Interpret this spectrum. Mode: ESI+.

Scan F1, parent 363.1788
139.0383	44	C7H7O3+
157.0492	178	C7H9O4+
173.0956	65	C12H13O+ loss of C8H14O5
175.0746	37
201.0902	193	C13H13O2+ loss of C7H14O4
225.1265	37
239.1422	39
241.1208	40
243.1001	46	C15H15O3+ loss of C5H12O3
243.1367	40	C16H19O2+ loss of C4H8O4
253.1213	68	C17H17O2+ loss of C3H10O4
257.1528	54	C17H21O2+ loss of C3H6O4
267.1371	122	C18H19O2+ loss of C2H8O4
271.1314	52	C17H19O3+ loss of C3H8O3
285.1467	127	C18H21O3+ loss of C2H6O3
289.1417	83	C17H21O4+ loss of C3H6O2
295.1313	210	C19H19O3+ loss of CH8O3
303.1585	36
313.1417	233	C19H21O4+ loss of CH6O2
331.1524	999	C19H23O5+ loss of CH4O
345.1681	64	C20H25O5+ loss of H2O
363.1781	164	precursor
Result: Ion C20H27O6+, likely [M+H]+ of C20H26O6; structure open. Confidence 0.96. RT 7.4 min.

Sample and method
Source given for the study: environmental samples
Acquired on: Q Exactive
Method: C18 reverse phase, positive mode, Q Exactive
Extract: solid phase extraction (PPL), methanol
Setting: Amazon rain-forest soil
Material: soil dissolved organic matter
Data set: Soil DOM
